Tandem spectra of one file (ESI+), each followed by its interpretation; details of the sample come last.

{"id": "F1", "precursor": 215.1643, "z": "1+", "moz": [55.054, 67.054, 69.070, 71.049, 79.054, 81.070, 83.085, 84.960, 85.065, 91.054, 95.086, 97.065, 99.081, 105.070, 119.085, 121.101, 123.117, 137.132, 147.117, 159.080, 165.127, 168.924, 182.902, 182.941, 183.137, 186.936, 200.949, 201.148], "RelativeIntensity": [6, 37, 20, 18, 6, 91, 6, 10, 46, 9, 100, 7, 20, 12, 15, 14, 19, 12, 58, 27, 39, 16, 13, 19, 23, 10, 14, 12], "ann": ["C4H7+", "C5H7+", "C5H9+", "C4H7O+", "C6H7+", "C6H9+", "C6H11+", "", "C5H9O+", "C7H7+", "C7H11+", "C6H9O+", "C6H11O+", "C8H9+", "C9H11+ (C3H12O3 lost)", "C9H13+ (C3H10O3 lost)", "C9H15+ (C3H8O3 lost)", "C10H17+ (C2H6O3 lost)", "C11H15+ (CH8O3 lost)", "", "C11H17O+ (CH6O2 lost)", "", "", "", "C11H19O2+ (CH4O lost)", "", "", "C11H21O3+ (CH2 lost)"]}
Call: C12H23O3+; most likely C12H22O3 as [M+H]+. No structure assigned. RT 690 s. CE 32.

{"id": "F2", "precursor": 289.1796, "z": "1+", "moz": [117.070, 129.070, 131.086, 133.064, 143.086, 145.065, 147.080, 151.113, 155.086, 159.081, 159.115, 169.100, 173.097, 183.080, 187.112, 193.123, 197.096, 201.092, 215.106, 225.165, 229.161, 243.175, 253.158, 257.115, 261.185, 271.169, 275.075, 289.180], "RelativeIntensity": [9, 8, 12, 7, 8, 9, 8, 10, 8, 7, 10, 9, 12, 7, 11, 8, 8, 7, 15, 9, 12, 31, 16, 12, 9, 79, 16, 100], "ann": ["C9H9+", "C10H9+", "C10H11+", "C9H9O+", "C11H11+", "C10H9O+", "C10H11O+", "C10H15O+", "C12H11+", "C11H11O+", "", "", "C12H13O+", "", "C13H15O+", "C12H17O2+ (C6H8O lost)", "", "C13H13O2+ (C5H12O lost)", "C14H15O2+ (C4H10O lost)", "C17H21+ (CH2O2 + H2O lost)", "", "C17H23O+ (CH2O2 lost)", "", "", "C17H25O2+ (CO lost)", "C18H23O2+ (H2O lost)", "", "precursor"]}
Call: Composition C18H25O3+; not identified further. RT 692 s. CE 32.

{"id": "F3", "precursor": 361.2371, "z": "1+", "moz": [81.070, 93.070, 95.086, 105.070, 117.070, 119.086, 131.086, 143.087, 145.101, 147.081, 157.101, 159.081, 159.115, 171.118, 173.097, 183.117, 185.133, 195.115, 201.127, 213.127, 219.141, 227.144, 231.138, 245.154, 307.207, 325.216, 343.227, 361.238], "RelativeIntensity": [8, 6, 5, 8, 5, 6, 8, 7, 7, 7, 6, 7, 9, 7, 6, 6, 6, 6, 10, 14, 6, 8, 11, 7, 10, 41, 100, 34], "ann": ["C6H9+", "C7H9+", "C7H11+", "C8H9+", "C9H9+", "C9H11+", "C10H11+", "", "C11H13+", "C10H11O+", "C12H13+", "C11H11O+", "", "C13H15+", "C12H13O+", "C14H15+", "C14H17+", "", "C14H17O+", "C15H17O+", "", "C16H19O+", "C15H19O2+", "C16H21O2+", "C22H27O+ (3 H2O lost)", "C22H29O2+ (2 H2O lost)", "C22H31O3+ (H2O lost)", "precursor"]}
Call: Composition C22H33O4+; not identified further. RT 695 s. CE 32.

{"id": "F4", "precursor": 281.1749, "z": "1+", "moz": [71.086, 91.055, 93.070, 95.086, 99.081, 105.070, 119.085, 121.065, 133.065, 133.102, 135.080, 147.081, 149.060, 151.076, 161.061, 161.097, 161.133, 165.091, 175.149, 185.134, 189.165, 203.143, 217.159, 221.156, 227.144, 235.170, 245.154, 263.164], "RelativeIntensity": [12, 3, 10, 4, 17, 12, 6, 22, 7, 3, 4, 17, 5, 4, 2, 6, 6, 5, 7, 3, 3, 10, 20, 4, 2, 32, 95, 100], "ann": ["", "", "C7H9+", "C7H11+", "C6H11O+", "C8H9+", "C9H11+", "C8H9O+", "", "C10H13+", "C9H11O+", "C10H11O+", "C9H9O2+", "C9H11O2+", "", "C11H13O+", "C12H17+", "C10H13O2+", "", "", "", "", "C15H21O+ (CH2O2 + H2O lost)", "", "C16H19O+ (3 H2O lost)", "C15H23O2+ (CH2O2 lost)", "C16H21O2+ (2 H2O lost)", "C16H23O3+ (H2O lost)"]}
Call: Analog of 9a-hydroxy-3,4a,5-trimethyl-5,6,7,8,8a,9-hexahydro-4H-benzo[f][1]benzofuran-2-one (CC1=C2CC3(C)C(C)CCCC3CC2(O)OC1=O); mass difference +30.0106, +CH2O. Likely C16H24O4, observed as [M+H]+. The link is tentative. RT 699 s. CE 32.

{"id": "F5", "precursor": 245.1535, "z": "1+", "moz": [91.054, 95.086, 105.070, 119.086, 121.065, 129.070, 131.087, 133.065, 133.101, 135.044, 135.081, 137.060, 143.086, 147.081, 149.060, 151.076, 161.060, 161.097, 161.133, 163.076, 175.148, 183.912, 185.131, 189.092, 203.143, 217.159, 227.142, 245.154], "RelativeIntensity": [6, 7, 27, 9, 4, 5, 3, 9, 4, 3, 5, 3, 4, 24, 6, 6, 5, 13, 15, 2, 7, 3, 5, 5, 20, 30, 3, 100], "ann": ["C7H7+", "C7H11+", "C8H9+", "C9H11+", "C8H9O+", "C10H9+", "", "C9H9O+", "C10H13+", "C8H7O2+", "C9H11O+", "C8H9O2+", "C11H11+", "C10H11O+ (C6H10O lost)", "C9H9O2+ (C7H12 lost)", "C9H11O2+ (C7H10 lost)", "C10H9O2+ (C6H12 lost)", "C11H13O+ (C5H8O lost)", "C12H17+ (C4H4O2 lost)", "C10H11O2+ (C6H10 lost)", "C13H19+ (C3H2O2 lost)", "", "", "", "C14H19O+ (C2H2O lost)", "C15H21O+ (CO lost)", "", "precursor"]}
Call: Composition C16H21O2+; not identified further. May be an in-source fragment of F4. RT 700 s. CE 32.

{"id": "F6", "precursor": 404.2431, "z": "1+", "moz": [55.054, 67.054, 70.065, 81.070, 93.069, 95.085, 110.072, 114.103, 129.070, 132.080, 189.150, 220.097, 221.104, 232.170, 234.113, 277.168, 278.179, 299.204, 358.234, 386.226, 404.242], "RelativeIntensity": [3, 3, 2, 4, 2, 3, 3, 3, 2, 2, 3, 7, 12, 3, 6, 9, 2, 2, 2, 5, 100], "ann": ["C4H7+", "C5H7+", "C4H8N+", "C6H9+", "C7H9+", "C7H11+", "", "", "C10H9+", "C9H10N+", "", "C12H14NO3+", "C12H15NO3+•", "C15H22NO+", "C13H16NO3+", "C16H23NO3+•", "", "", "", "", "precursor"]}
Call: Composition C23H34NO5+; not identified further. RT 702 s. CE 32.

{"id": "F7", "precursor": 226.1802, "z": "1+", "moz": [55.055, 57.070, 67.054, 69.070, 81.070, 83.086, 93.070, 95.086, 97.065, 97.101, 100.076, 107.086, 109.101, 110.097, 111.081, 114.092, 121.101, 124.113, 131.085, 138.127, 163.148, 173.133, 180.175, 181.159, 190.159, 198.186, 208.170, 226.180], "RelativeIntensity": [5, 4, 5, 6, 14, 17, 6, 15, 5, 11, 4, 13, 3, 3, 5, 4, 12, 5, 4, 4, 27, 8, 52, 11, 3, 12, 15, 100], "ann": ["C4H7+", "C4H9+", "C5H7+", "C5H9+", "C6H9+", "C6H11+", "C7H9+", "C7H11+", "C6H9O+", "C7H13+", "C5H10NO+", "C8H11+", "C8H13+", "C7H12N+", "C7H11O+", "C6H12NO+", "C9H13+", "C8H14N+", "C10H11+ (C3H13NO2 lost)", "C9H16N+ (C4H8O2 lost)", "C12H19+ (CH5NO2 lost)", "C13H17+ (2 H2O + NH3 lost)", "C12H22N+ (CH2O2 lost)", "C12H21O+ (CH3NO lost)", "C13H20N+ (2 H2O lost)", "C12H24NO+ (CO lost)", "C13H22NO+ (H2O lost)", "precursor"]}
Call: Composition C13H24NO2+; not identified further. May be an in-source fragment. RT 703 s. CE 32.

{"id": "F8", "precursor": 244.1907, "z": "1+", "moz": [69.070, 81.070, 83.086, 93.070, 95.086, 97.101, 107.086, 114.092, 121.101, 124.112, 163.148, 173.133, 180.175, 181.159, 198.185, 208.170, 226.180], "RelativeIntensity": [2, 6, 6, 2, 5, 4, 5, 2, 4, 2, 11, 4, 20, 5, 6, 10, 100], "ann": ["", "C6H9+", "C6H11+", "", "C7H11+", "C7H13+", "C8H11+", "", "", "", "C12H19+ (CH7NO3 lost)", "", "C12H22N+ (CH2O2 + H2O lost)", "C12H21O+ (CH5NO2 lost)", "C12H24NO+ (CH2O2 lost)", "C13H22NO+ (2 H2O lost)", "C13H24NO2+ (H2O lost)"]}
Call: Composition C13H26NO3+; not identified further. Class: Fatty Acyls. RT 703 s. CE 32.

{"id": "F9", "precursor": 258.2063, "z": "1+", "moz": [55.055, 67.054, 69.070, 81.070, 83.086, 84.960, 93.070, 95.085, 97.064, 97.102, 107.086, 109.101, 111.080, 121.101, 162.112, 163.148, 173.133, 180.175, 181.159, 191.144, 198.185, 208.170, 212.946, 226.180, 227.166, 243.935, 258.205], "RelativeIntensity": [2, 2, 3, 7, 7, 2, 3, 7, 2, 4, 6, 2, 2, 5, 3, 17, 6, 17, 9, 2, 4, 5, 2, 100, 2, 2, 3], "ann": ["", "", "", "C6H9+", "C6H11+", "", "", "C7H11+", "", "C7H13+", "C8H11+", "", "", "C9H13+", "", "C12H19+ (C2H9NO3 lost)", "C13H17+ (CH11NO3 lost)", "C12H22N+ (C2H6O3 lost)", "C12H21O+ (C2H7NO2 lost)", "", "", "C13H22NO+ (CH6O2 lost)", "", "C13H24NO2+ (CH4O lost)", "", "", "precursor"]}
Call: Composition C14H28NO3+; not identified further. Class: Fatty Acyls. RT 703 s. CE 32.

{"id": "F10", "precursor": 240.1958, "z": "1+", "moz": [57.070, 69.070, 79.055, 81.070, 84.080, 93.070, 95.086, 96.081, 105.034, 107.085, 110.097, 121.101, 124.112, 126.054, 138.055, 138.128, 152.108, 163.149, 166.124, 180.175, 180.212, 181.918, 190.159, 194.119, 208.169, 212.943, 226.047, 226.180], "RelativeIntensity": [4, 3, 4, 6, 3, 5, 7, 5, 11, 5, 8, 6, 18, 6, 10, 10, 5, 7, 5, 100, 4, 10, 4, 16, 12, 3, 5, 70], "ann": ["", "", "", "C6H9+", "", "C7H9+", "C7H11+", "C6H10N+", "C7H5O+", "C8H11+", "C7H12N+", "C9H13+", "C8H14N+", "C6H8NO2+", "", "C9H16N+", "C9H14NO+ (C5H12O lost)", "C12H19+ (C2H7NO2 lost)", "", "C12H22N+ (C2H4O2 lost)", "", "", "C13H20N+ (CH6O2 lost)", "", "", "", "", "C13H24NO2+ (CH2 lost)"]}
Call: Composition C14H26NO2+; not identified further. RT 704 s. CE 32.

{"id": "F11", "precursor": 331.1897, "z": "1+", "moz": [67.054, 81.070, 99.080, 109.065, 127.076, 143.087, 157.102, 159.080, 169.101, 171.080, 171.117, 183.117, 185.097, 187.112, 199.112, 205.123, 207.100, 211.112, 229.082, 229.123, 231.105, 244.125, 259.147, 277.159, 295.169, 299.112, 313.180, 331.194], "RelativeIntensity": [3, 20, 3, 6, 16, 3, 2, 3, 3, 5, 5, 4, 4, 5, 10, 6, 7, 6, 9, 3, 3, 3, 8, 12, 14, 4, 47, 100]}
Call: Unassigned. RT 704 s. CE 32.

{"id": "F12", "precursor": 466.3167, "z": "1+", "moz": [55.055, 69.070, 81.070, 84.045, 84.081, 85.065, 86.097, 91.054, 95.086, 107.049, 123.044, 130.051, 198.185, 244.191, 276.200, 290.208, 322.202, 348.220, 402.305, 420.299, 424.808, 434.293, 447.795, 448.306, 456.804, 457.292, 457.782, 466.317], "RelativeIntensity": [3, 3, 7, 4, 8, 3, 3, 3, 5, 3, 3, 3, 19, 11, 3, 3, 3, 3, 4, 4, 3, 5, 5, 15, 9, 8, 4, 100], "ann": ["C4H7+", "C5H9+", "C6H9+", "C4H6NO+", "C5H10N+", "C5H9O+", "C5H12N+", "C7H7+", "C7H11+", "C7H7O+", "C7H7O2+", "C5H8NO3+", "C12H24NO+", "C13H26NO3+", "", "", "C18H28NO4+", "", "", "", "", "", "", "C26H42NO5+ (H2O lost)", "", "", "", "precursor"]}
Call: Composition C26H44NO6+; not identified further. RT 706 s. CE 32.

{"id": "F13", "precursor": 454.2589, "z": "1+", "moz": [71.086, 91.054, 99.080, 103.055, 105.070, 107.049, 117.070, 120.081, 129.070, 131.086, 132.081, 143.085, 196.112, 206.118, 210.128, 234.127, 236.143, 242.118, 256.133, 271.169, 276.139, 294.149, 340.154, 348.231, 390.245, 408.254, 436.250, 454.259], "RelativeIntensity": [1, 1, 1, 1, 2, 1, 1, 2, 2, 1, 1, 1, 2, 3, 3, 1, 1, 4, 12, 1, 1, 2, 1, 2, 1, 9, 2, 100], "ann": ["C5H11+", "C7H7+", "C6H11O+", "C8H7+", "C8H9+", "C7H7O+", "C9H9+", "C8H10N+", "C10H9+", "C10H11+", "C9H10N+", "C11H11+", "C14H14N+", "C12H16NO2+", "C15H16N+", "C17H16N+", "C17H18N+", "C15H16NO2+", "C16H18NO2+", "C18H23O2+", "C19H18NO+", "C19H20NO2+", "C20H22NO4+", "C24H30NO+", "", "C26H34NO3+ (CH2O2 lost)", "", "precursor"]}
Call: Composition C27H36NO5+; not identified further. RT 709 s. CE 32.

{"id": "F14", "precursor": 440.2465, "z": "1+", "moz": [67.054, 81.070, 88.040, 93.070, 102.037, 105.070, 117.070, 119.086, 129.071, 131.016, 131.086, 132.012, 143.086, 145.101, 148.043, 157.101, 171.116, 185.096, 187.111, 199.112, 239.180, 257.190, 275.201, 283.206, 301.216, 335.204, 422.236, 440.247], "RelativeIntensity": [9, 12, 12, 9, 16, 9, 12, 10, 9, 19, 20, 19, 9, 13, 100, 10, 13, 11, 10, 11, 9, 15, 53, 19, 93, 11, 31, 54], "ann": ["C5H7+", "C6H9+", "C3H6NO2+", "C7H9+", "C4H8NS+", "C8H9+", "C9H9+", "C9H11+", "C10H9+", "C5H7O2S+", "C10H11+", "C4H6NO2S+", "C11H11+", "C11H13+", "C5H10NO2S+", "C12H13+", "C13H15+", "C13H13O+", "C13H15O+", "C14H15O+", "C18H23+", "C18H25O+", "C18H27O2+", "C20H27O+", "C20H29O2+", "C20H31O2S+", "C23H36NO4S+ (H2O lost)", "precursor"]}
Call: Composition C23H38NO5S+; not identified further. RT 710 s. CE 32.

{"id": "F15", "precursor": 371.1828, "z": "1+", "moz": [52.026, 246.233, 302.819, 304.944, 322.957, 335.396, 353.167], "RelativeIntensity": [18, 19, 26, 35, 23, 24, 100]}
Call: No confident match or formula. RT 711 s. CE 32.

{"id": "F16", "precursor": 321.2424, "z": "1+", "moz": [67.054, 69.070, 71.086, 81.070, 91.054, 93.070, 95.086, 99.081, 105.070, 107.085, 109.101, 119.086, 121.102, 131.086, 133.101, 135.117, 145.101, 147.117, 159.118, 161.134, 173.131, 175.148, 187.150, 191.143, 205.159, 285.221, 303.232, 321.244], "RelativeIntensity": [30, 6, 8, 11, 6, 12, 16, 9, 12, 12, 30, 11, 9, 9, 16, 6, 9, 13, 8, 6, 10, 8, 12, 6, 13, 14, 100, 60], "ann": ["C5H7+", "C5H9+", "C5H11+", "C6H9+", "C7H7+", "C7H9+", "C7H11+", "C6H11O+", "C8H9+", "C8H11+", "C8H13+", "C9H11+", "C9H13+", "C10H11+", "C10H13+", "C10H15+", "C11H13+", "C11H15+", "C12H15+", "", "", "C13H19+", "", "C13H19O+", "C14H21O+", "C20H29O+ (2 H2O lost)", "C20H31O2+ (H2O lost)", "precursor"]}
Call: Composition C20H33O3+; not identified further. RT 712 s. CE 32.

{"id": "F17", "precursor": 339.2529, "z": "1+", "moz": [67.054, 71.086, 79.054, 81.070, 83.085, 91.055, 93.070, 95.086, 99.081, 105.069, 107.086, 109.101, 119.085, 121.101, 131.086, 133.102, 145.102, 147.117, 159.117, 161.132, 175.149, 187.149, 205.159, 267.212, 277.220, 285.222, 303.232, 321.244], "RelativeIntensity": [26, 11, 10, 16, 8, 7, 12, 17, 14, 13, 12, 27, 13, 10, 11, 13, 10, 14, 7, 10, 6, 18, 15, 7, 12, 12, 100, 20], "ann": ["C5H7+", "C5H11+", "C6H7+", "C6H9+", "C6H11+", "C7H7+", "C7H9+", "C7H11+", "C6H11O+", "C8H9+", "C8H11+", "C8H13+", "C9H11+", "C9H13+", "C10H11+", "C10H13+", "C11H13+", "C11H15+", "C12H15+", "C12H17+", "", "", "C14H21O+", "", "", "C20H29O+ (3 H2O lost)", "C20H31O2+ (2 H2O lost)", "C20H33O3+ (H2O lost)"]}
Call: Composition C20H35O4+; not identified further. RT 712 s. CE 32.

{"id": "F18", "precursor": 193.1588, "z": "1+", "moz": [67.054, 72.937, 81.070, 84.960, 91.054, 93.070, 95.086, 105.070, 107.086, 109.101, 115.007, 116.963, 119.086, 121.102, 128.957, 132.958, 133.018, 133.101, 135.117, 146.967, 147.117, 147.965, 149.133, 160.953, 161.012, 175.148, 179.023, 193.159], "RelativeIntensity": [8, 7, 15, 32, 6, 14, 25, 9, 11, 16, 5, 12, 19, 7, 5, 11, 9, 23, 9, 7, 12, 5, 14, 6, 30, 70, 9, 100], "ann": ["C5H7+", "", "C6H9+", "", "C7H7+", "C7H9+", "C7H11+ (C6H10O lost)", "C8H9+ (C5H12O lost)", "C8H11+ (C5H10O lost)", "C8H13+ (C5H8O lost)", "", "", "C9H11+ (C4H10O lost)", "C9H13+ (C4H8O lost)", "", "", "", "C10H13+ (C3H8O lost)", "C10H15+ (C3H6O lost)", "", "C11H15+ (C2H6O lost)", "", "C11H17+ (C2H4O lost)", "", "", "C13H19+ (H2O lost)", "", "precursor"]}
Call: Composition C13H21O+; not identified further. May be an in-source fragment. RT 714 s. CE 32.

{"id": "F19", "precursor": 211.1692, "z": "1+", "moz": [55.055, 67.054, 69.070, 71.049, 81.070, 83.086, 85.065, 91.054, 93.070, 95.086, 97.065, 97.101, 105.070, 107.085, 109.101, 111.081, 119.086, 121.101, 123.081, 132.979, 133.101, 135.117, 137.096, 147.117, 149.133, 151.149, 175.148, 193.159], "RelativeIntensity": [19, 22, 25, 10, 36, 37, 9, 9, 19, 80, 22, 24, 11, 15, 57, 15, 28, 9, 8, 8, 36, 12, 12, 19, 15, 18, 100, 51], "ann": ["C4H7+", "C5H7+", "C5H9+", "C4H7O+", "C6H9+", "C6H11+", "C5H9O+", "C7H7+", "C7H9+", "C7H11+", "C6H9O+", "C7H13+", "C8H9+", "C8H11+", "C8H13+", "C7H11O+", "", "C9H13+ (C4H10O2 lost)", "C8H11O+ (C5H12O lost)", "", "C10H13+ (C3H10O2 lost)", "C10H15+ (C3H8O2 lost)", "C9H13O+ (C4H10O lost)", "C11H15+ (C2H8O2 lost)", "C11H17+ (C2H6O2 lost)", "C11H19+ (C2H4O2 lost)", "C13H19+ (2 H2O lost)", "C13H21O+ (H2O lost)"]}
Call: Composition C13H23O2+; not identified further. RT 714 s. CE 32.

{"id": "F20", "precursor": 363.2529, "z": "1+", "moz": [81.070, 81.965, 84.960, 85.065, 105.932, 117.071, 131.087, 161.096, 173.134, 201.126, 222.905, 294.135, 302.799, 327.232, 345.242], "RelativeIntensity": [30, 22, 24, 25, 22, 28, 28, 23, 21, 26, 26, 23, 28, 100, 96], "ann": ["C6H9+", "", "", "C5H9O+", "", "C9H9+", "", "C11H13O+", "", "", "", "", "", "C22H31O2+ (2 H2O lost)", "C22H33O3+ (H2O lost)"]}
Call: Composition C22H35O4+; not identified further. RT 716 s. CE 32.

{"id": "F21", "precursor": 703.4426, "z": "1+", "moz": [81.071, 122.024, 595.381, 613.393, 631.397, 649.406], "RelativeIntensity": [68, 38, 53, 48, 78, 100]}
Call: Unknown. RT 716 s. CE 32.

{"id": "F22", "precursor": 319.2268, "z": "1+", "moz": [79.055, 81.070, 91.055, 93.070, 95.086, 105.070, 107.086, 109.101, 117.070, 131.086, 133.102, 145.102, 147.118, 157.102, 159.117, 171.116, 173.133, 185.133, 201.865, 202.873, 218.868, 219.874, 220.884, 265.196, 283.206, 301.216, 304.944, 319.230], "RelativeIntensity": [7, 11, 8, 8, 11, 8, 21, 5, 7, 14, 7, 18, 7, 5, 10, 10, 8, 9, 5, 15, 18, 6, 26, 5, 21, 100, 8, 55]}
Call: No annotation. RT 717 s. CE 32.

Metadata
Species: Homo sapiens
Mass spectrometer: Thermo Q Exactive HF-X Orbitrap
Preparation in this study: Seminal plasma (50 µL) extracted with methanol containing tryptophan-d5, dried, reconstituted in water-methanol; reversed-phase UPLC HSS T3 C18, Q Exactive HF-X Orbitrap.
Birth outcome: Not-live birth
Clinical group: low semen quality
Material: seminal plasma
Sample: seminal quality: LSQ
Title: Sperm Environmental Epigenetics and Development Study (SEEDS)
